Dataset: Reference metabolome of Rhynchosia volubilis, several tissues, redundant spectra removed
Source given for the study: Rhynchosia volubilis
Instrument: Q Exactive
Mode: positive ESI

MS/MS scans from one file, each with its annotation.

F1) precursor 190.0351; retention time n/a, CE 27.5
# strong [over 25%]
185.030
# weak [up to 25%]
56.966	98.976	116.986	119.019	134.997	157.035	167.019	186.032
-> No confident match or formula.

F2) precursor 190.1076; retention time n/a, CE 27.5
# strong [over 25%]
69.034 [C4H5O+]	86.061 [C4H8NO+]	154.086 [C8H12NO2+]	172.097 [C8H14NO3+]
# weak [up to 25%]
56.966	84.045 [C4H6NO+]	87.045 [C4H7O2+]	98.976	104.071 [C4H10NO2+]	162.055
-> Composition C8H16NO4+; not identified further. Confidence 1.00.

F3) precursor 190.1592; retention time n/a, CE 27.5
# strong [over 25%]
132.081 [C9H10N+]	190.159 [precursor]
# weak [up to 25%]
91.055	105.070	107.086	131.086	133.101	146.096 [C10H12N+]	147.104	160.112 [C11H14N+]
-> Likely formula C13H19N ([M+H]+, ion C13H20N+). Confidence 0.89.

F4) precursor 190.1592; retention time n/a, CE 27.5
# strong [over 25%]
132.081 [C9H10N+]	190.159 [precursor]
# weak [up to 25%]
133.089	133.101	144.081	146.097 [C10H12N+]	147.105	148.112	160.112 [C11H14N+]	174.128
-> Likely formula C13H19N ([M+H]+, ion C13H20N+). Confidence 0.90.

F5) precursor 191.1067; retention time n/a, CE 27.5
# strong [over 25%]
135.044 [C8H7O2+]
# weak [up to 25%]
69.071 [C5H9+]	79.055 [C6H7+]	105.070	107.050 [C7H7O+]	121.065	135.080	149.060 [C9H9O2+]	173.133	191.107 [precursor]
-> Composition C12H15O2+; not identified further. Confidence 1.00.
Structure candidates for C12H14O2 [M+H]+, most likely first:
  3-Dimethylallyl-4-hydroxybenzaldehyde, CC(C)=CCc1cc(C=O)ccc1O: 0.44
  CC(C)=CCC1=C(C)C(=O)C=CC1=O: 0.06
  something else: 0.50

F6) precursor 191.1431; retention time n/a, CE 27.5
# strong [over 25%]
105.070 [C8H9+]	107.086 [C8H11+]	109.065 [C7H9O+]	109.102 [C8H13+]	121.101 [C9H13+]	131.086 [C10H11+]	133.101 [C10H13+]	135.081 [C9H11O+]	173.133 [C13H17+]	191.143 [precursor]
-> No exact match. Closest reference: 1-methyl-4-(6-methylhept-5-en-2-yl)-2,3-dioxabicyclo[2.2.2]oct-5-ene, CC(C)=CCCC(C)C12C=CC(C)(CC1)OO2 ([M+H-H2O]+ 219.1743), shifted by -28.0313 (-C2H4). Ion formula C13H19O+. The link is tentative.

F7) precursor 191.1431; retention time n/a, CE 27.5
# strong [over 25%]
105.070 [C8H9+]	107.086 [C8H11+]	121.102 [C9H13+]	131.086 [C10H11+]	133.101 [C10H13+]	173.133 [C13H17+]	191.143 [precursor]
# weak [up to 25%]
91.055 [C7H7+]	95.086 [C7H11+]	145.101 [C11H13+]
-> Level 3: related to the [M+H-2H2O]+ ion of Dihydrojasmonic Acid, CCCCCC1C(=O)CCC1CC(=O)O, with +CH2 (+14.0157 Da). That gives C13H19O+. Likely change: one more CH2 (methylated form or homolog). The link is tentative.

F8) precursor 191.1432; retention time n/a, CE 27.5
# strong [over 25%]
71.050 [C4H7O+]	91.055 [C7H7+]	105.070 [C8H9+]	107.086 [C8H11+]	109.102 [C8H13+]	121.102 [C9H13+]	131.086 [C10H11+]	133.101 [C10H13+]	173.133 [C13H17+]	191.143 [precursor]
-> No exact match. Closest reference: 5-hydroxyculmorin, CC1(C)C(O)CCC2(C)C3C(O)CC2(C)C(O)C31 ([M+H-2H2O]+ 219.1743), shifted by -28.0313 (-C2H4). Ion formula C13H19O+. The link is tentative.

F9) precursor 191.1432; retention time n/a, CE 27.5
# strong [over 25%]
91.055 [C7H7+]	105.070 [C8H9+]	107.086 [C8H11+]	109.065 [C7H9O+]	109.102 [C8H13+]	131.086 [C10H11+]	133.101 [C10H13+]	135.081 [C9H11O+]	173.133 [C13H17+]	191.143 [precursor]
-> Composition C13H19O+; not identified further. Confidence 1.00.

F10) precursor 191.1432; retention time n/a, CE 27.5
# strong [over 25%]
105.070 [C8H9+]	131.086 [C10H11+]	133.101 [C10H13+]	173.133 [C13H17+]	191.143 [precursor]
# weak [up to 25%]
91.055 [C7H7+]	93.071 [C7H9+]	107.086 [C8H11+]	119.086 [C9H11+]	145.101 [C11H13+]
-> Composition C13H19O+; not identified further. Confidence 1.00.

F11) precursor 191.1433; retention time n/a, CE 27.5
# strong [over 25%]
105.070 [C8H9+]	107.086 [C8H11+]	121.102 [C9H13+]	131.086 [C10H11+]	133.101 [C10H13+]	173.133 [C13H17+]	191.143 [precursor]
# weak [up to 25%]
95.086 [C7H11+]	145.101 [C11H13+]	147.117 [C11H15+]
-> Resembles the [M+H-2H2O]+ spectrum of Dihydrojasmonic Acid (CCCCCC1C(=O)CCC1CC(=O)O, m/z 177.1274); the precursor differs by +CH2. Ion formula C13H19O+. Reads as one more CH2 (methylated form or homolog). The scaffold is a hypothesis.

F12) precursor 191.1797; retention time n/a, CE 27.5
# strong [over 25%]
67.055 [C5H7+]	79.055 [C6H7+]	81.071 [C6H9+]	93.071 [C7H9+]	95.086 [C7H11+]	107.086 [C8H11+]	109.102 [C8H13+]	121.102 [C9H13+]	135.117 [C10H15+]	191.180 [precursor]
-> Composition C14H23+; not identified further. Confidence 1.00.

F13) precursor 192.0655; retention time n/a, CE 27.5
# strong [over 25%]
146.060 [C9H8NO+]
# weak [up to 25%]
94.066 [C6H8N+]	99.008 [C4H3O3+]	104.050 [C7H6N+]	116.107	118.066 [C8H8N+]	132.045 [C8H6NO+]	150.055 [C8H8NO2+]	174.055 [C10H8NO2+]	192.066 [precursor]
-> Likely formula C10H9NO3 ([M+H]+, ion C10H10NO3+). Confidence 0.86.

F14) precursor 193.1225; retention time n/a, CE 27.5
# strong [over 25%]
57.034 [C3H5O+]	91.055 [C7H7+]	93.071 [C7H9+]	105.070 [C8H9+]	119.086 [C9H11+]	121.065 [C8H9O+]	133.101 [C10H13+]	137.096 [C9H13O+]	147.117 [C11H15+]	175.112 [C12H15O+]
-> Composition C12H17O2+; not identified further. Confidence 1.00.
Structure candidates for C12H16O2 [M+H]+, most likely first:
  CCC(=O)C=CC=CC=CC(=O)CC (in silico): 0.11
  something else: 0.89

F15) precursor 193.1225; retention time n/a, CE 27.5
# strong [over 25%]
67.055 [C5H7+]	79.055 [C6H7+]	81.071 [C6H9+]	91.055 [C7H7+]	105.070 [C8H9+]	119.086 [C9H11+]	133.101 [C10H13+]	147.117 [C11H15+]	175.112 [C12H15O+]	193.123 [precursor]
-> Composition C12H17O2+; not identified further. Confidence 1.00.

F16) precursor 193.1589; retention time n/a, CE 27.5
# strong [over 25%]
69.071 [C5H9+]	95.050 [C6H7O+]	107.086 [C8H11+]	109.065 [C7H9O+]	119.086 [C9H11+]	135.117 [C10H15+]	175.148 [C13H19+]	193.159 [precursor]
# weak [up to 25%]
81.071 [C6H9+]	133.101 [C10H13+]
-> Composition C13H21O+; not identified further. Confidence 1.00.
Structure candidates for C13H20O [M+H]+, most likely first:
  Ionone, CC(=O)C=CC1C(C)=CCCC1(C)C: 0.39
  pseudoionone, CC(=O)C=CC=C(C)CCC=C(C)C: 0.10
  7-methyl-4-propan-2-yl-1,3,3a,4,5,7a-hexahydroinden-2-one, CC1=CCC(C(C)C)C2CC(=O)CC12: 0.04
  something else: 0.47

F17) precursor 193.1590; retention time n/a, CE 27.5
# strong [over 25%]
81.034 [C5H5O+]	91.055 [C7H7+]	93.071 [C7H9+]	105.070 [C8H9+]	107.086 [C8H11+]	119.086 [C9H11+]	133.101 [C10H13+]	135.117 [C10H15+]	175.148 [C13H19+]	193.159 [precursor]
-> Composition C13H21O+; not identified further. Confidence 1.00.

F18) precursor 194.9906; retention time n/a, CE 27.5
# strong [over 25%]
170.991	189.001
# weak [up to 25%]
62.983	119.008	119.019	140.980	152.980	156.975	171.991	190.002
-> Unknown.

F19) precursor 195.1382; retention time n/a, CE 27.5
# strong [over 25%]
79.055 [C6H7+]	83.050 [C5H7O+]	93.070 [C7H9+]	107.086 [C8H11+]	135.117 [C10H15+]	138.066
# weak [up to 25%]
81.071 [C6H9+]	95.086 [C7H11+]	125.060 [C7H9O2+]	125.096 [C8H13O+]
-> Composition C12H19O2+; not identified further. Confidence 1.00.

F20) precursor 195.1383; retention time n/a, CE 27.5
# strong [over 25%]
79.055 [C6H7+]	83.050 [C5H7O+]	93.071 [C7H9+]	107.086 [C8H11+]	125.096 [C8H13O+]	135.117 [C10H15+]	138.066
# weak [up to 25%]
81.071 [C6H9+]	95.086 [C7H11+]	121.101 [C9H13+]
-> Composition C12H19O2+; not identified further. Confidence 1.00.

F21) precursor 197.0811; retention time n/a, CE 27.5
# strong [over 25%]
113.060 [C6H9O2+]	123.044 [C7H7O2+]	151.076 [C9H11O2+]	179.070 [C10H11O3+]
# weak [up to 25%]
95.050 [C6H7O+]	109.065 [C7H9O+]	111.081 [C7H11O+]	150.969	161.060 [C10H9O2+]	197.081 [precursor]
-> Likely formula C10H12O4 ([M+H]+, ion C10H13O4+). Confidence 0.92.

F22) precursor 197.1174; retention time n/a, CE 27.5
# strong [over 25%]
107.086 [C8H11+]	133.101 [C10H13+]	179.107 [C11H15O2+]	197.117 [precursor]
# weak [up to 25%]
91.055 [C7H7+]	93.070 [C7H9+]	105.070 [C8H9+]	119.086 [C9H11+]	135.117 [C10H15+]	161.096 [C11H13O+]
-> Tentative: Loliolide (C11H16O3, [M+H]+), CC12CC(O)CC(C)(C)C1=CC(=O)O2, or a close isomer. (Benzofurans)

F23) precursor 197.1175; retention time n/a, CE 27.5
# strong [over 25%]
105.070 [C8H9+]	107.086 [C8H11+]	133.101 [C10H13+]	135.117 [C10H15+]	161.096 [C11H13O+]	179.107 [C11H15O2+]	197.117 [precursor]
# weak [up to 25%]
91.055 [C7H7+]	93.071 [C7H9+]	119.086 [C9H11+]
-> [M+H]+ of Loliolide (C11H16O3); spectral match. CC1(C)CC(O)CC2(C)OC(=O)C=C12

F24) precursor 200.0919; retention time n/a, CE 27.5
# strong [over 25%]
94.066 [C6H8N+]	98.976	108.081 [C7H10N+]	116.986	122.060 [C7H8NO+]	136.076 [C8H10NO+]	140.071 [C7H10NO2+]	154.086 [C8H12NO2+]	182.081 [C9H12NO3+]	200.092 [precursor]
-> Composition C9H14NO4+; not identified further. Confidence 1.00.

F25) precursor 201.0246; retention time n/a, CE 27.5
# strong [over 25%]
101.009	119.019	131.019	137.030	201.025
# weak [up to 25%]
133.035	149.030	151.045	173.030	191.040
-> Not annotated.

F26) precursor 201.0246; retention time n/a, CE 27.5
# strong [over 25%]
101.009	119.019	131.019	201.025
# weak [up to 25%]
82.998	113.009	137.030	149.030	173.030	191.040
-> No confident match or formula.

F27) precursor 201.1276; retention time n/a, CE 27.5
# strong [over 25%]
81.071 [C6H9+]	123.117	131.086 [C10H11+]	133.101 [C10H13+]	143.086 [C11H11+]	145.101 [C11H13+]	158.109 [C12H14+•]	173.133 [C13H17+]	186.104 [C13H14O+•]	201.128 [precursor]
-> Composition C14H17O+; not identified further. Confidence 1.00.

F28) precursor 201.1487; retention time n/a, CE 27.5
# strong [over 25%]
55.055 [C4H7+]	81.071 [C6H9+]	105.070 [C8H9+]	123.117 [C9H15+]	131.086 [C10H11+]	133.101 [C10H13+]	145.101	158.109	173.133	186.104
-> Composition C11H21O3+; not identified further. Confidence 0.98.

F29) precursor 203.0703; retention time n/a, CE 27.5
# strong [over 25%]
203.070 [precursor]
# weak [up to 25%]
91.055 [C7H7+]	95.086	105.070 [C8H9+]	119.086 [C9H11+]	147.081 [C10H11O+]	149.024 [C8H5O3+]	161.023 [C9H5O3+]	161.060 [C10H9O2+]	185.060 [C12H9O2+]
-> Composition C12H11O3+; not identified further. Confidence 1.00.

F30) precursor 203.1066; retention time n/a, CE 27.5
# strong [over 25%]
109.029 [C6H5O2+]	142.078 [C11H10+•]	157.101 [C12H13+]	203.107 [precursor]
# weak [up to 25%]
53.040 [C4H5+]	93.071 [C7H9+]	105.070 [C8H9+]	119.086 [C9H11+]	121.065 [C8H9O+]	185.096 [C13H13O+]
-> Composition C13H15O2+; not identified further. Confidence 1.00.

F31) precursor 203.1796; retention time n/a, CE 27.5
# strong [over 25%]
81.071 [C6H9+]	93.070 [C7H9+]	95.086 [C7H11+]	105.070 [C8H9+]	107.086 [C8H11+]	109.102 [C8H13+]	119.086 [C9H11+]	133.101 [C10H13+]	147.117 [C11H15+]	203.180 [precursor]
-> Composition C15H23+; not identified further. Confidence 1.00.

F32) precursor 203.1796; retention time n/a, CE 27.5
# strong [over 25%]
81.071 [C6H9+]	95.086 [C7H11+]	105.070 [C8H9+]	107.086 [C8H11+]	109.102 [C8H13+]	119.086 [C9H11+]	133.101 [C10H13+]	147.117 [C11H15+]	203.180 [precursor]
# weak [up to 25%]
161.133 [C12H17+]
-> Composition C15H23+; not identified further. Confidence 1.00.

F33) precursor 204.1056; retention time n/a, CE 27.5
# strong [over 25%]
55.055 [C4H7+]	58.996 [C2H3S+]	81.071 [C6H9+]	86.991 [C3H3OS+]	100.113 [C6H14N+]	158.100 [C8H16NS+]	187.079 [C9H15O2S+]	204.105 [precursor]
# weak [up to 25%]
73.011 [C3H5S+]	115.058 [C6H11S+]
-> Likely formula C9H17NO2S ([M+H]+, ion C9H18NO2S+). Likely class: Carboxylic acids and derivatives. Confidence 0.99.
Structure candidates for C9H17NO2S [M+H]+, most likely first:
  2-pentyl-1,3-thiazolidine-4-carboxylic acid, CCCCCC1NC(C(=O)O)CS1: 0.27
  2-pentan-2-yl-1,3-thiazolidine-4-carboxylic acid, CCCC(C)C1NC(C(=O)O)CS1: 0.12
  CC(C)CCC1NC(C(=O)O)CS1 (in silico): 0.04
  CCC(C)CC1NC(C(=O)O)CS1 (in silico): 0.03
  something else: 0.54

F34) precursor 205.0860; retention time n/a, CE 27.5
# strong [over 25%]
149.023 [C8H5O3+]	167.034	205.086 [precursor]
# weak [up to 25%]
65.039 [C5H5+]	93.034	121.029 [C7H5O2+]	131.013
-> Composition C12H13O3+; not identified further. Confidence 1.00.
Structure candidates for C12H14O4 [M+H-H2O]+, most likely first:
  Diethyl phthalate, CCOC(=O)c1ccccc1C(=O)OCC: 0.30
  Monobutyl phthalate, CCCCOC(=O)c1ccccc1C(=O)O: 0.04
  something else: 0.66

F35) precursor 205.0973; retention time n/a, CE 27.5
# strong [over 25%]
118.066 [C8H8N+ from *c1c[nH]c2ccccc12]	146.060 [C9H8NO+]	188.071 [C11H10NO2+]
# weak [up to 25%]
130.065 [C9H8N+ indolylmethyl (quinolinium)]	132.081 [C9H10N+ from *Cc1c[nH]c2ccccc12]	142.065 [C10H8N+]	143.073	144.081 [C10H10N+]	159.092 [C10H11N2+ tryptophan immonium]	170.060 [C11H8NO+]
-> [M+H]+ of Tryptophan (C11H12N2O2); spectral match. c1cccc2c(CC(N)C(=O)O)c[nH]c12. Compound class: Organoheterocyclic compounds / Indoles and derivatives.

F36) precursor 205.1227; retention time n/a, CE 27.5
# strong [over 25%]
55.055 [C4H7+]	83.086 [C6H11+]	85.029 [C4H5O2+]	149.024	205.123 [precursor]
# weak [up to 25%]
105.070 [C8H9+]	119.086 [C9H11+]	133.065 [C9H9O+]	161.060 [C10H9O2+]	163.112 [C11H15O+]
-> Composition C13H17O2+; not identified further. Confidence 1.00.
Structure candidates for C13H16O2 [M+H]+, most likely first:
  3-Hexenyl benzoate, CCC=CCCOC(=O)c1ccccc1: 0.16
  something else: 0.84

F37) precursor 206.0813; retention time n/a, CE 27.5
# strong [over 25%]
120.081 [C8H10N+]
# weak [up to 25%]
56.966	98.976	103.055 [C8H7+]	105.034 [C7H5O+]	118.065 [C8H8N+]	128.107	146.060 [C9H8NO+]	174.113	188.071 [C11H10NO2+]
-> Composition C11H12NO3+; not identified further. Confidence 1.00.

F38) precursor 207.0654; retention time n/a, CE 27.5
# strong [over 25%]
91.055 [C7H7+ benzyl/tropylium]	119.050 [C8H7O+]	147.044 [C9H7O2+ coumaroyl acylium]	175.039 [C10H7O3+]	192.042 [C10H8O4+•]	207.065 [precursor]
# weak [up to 25%]
65.039 [C5H5+]	85.029	123.117	149.024 [C8H5O3+]
-> Putatively Sinapic acid (C11H12O5, [M+H-H2O]+): COc1cc(C=CC(=O)O)cc(OC)c1O
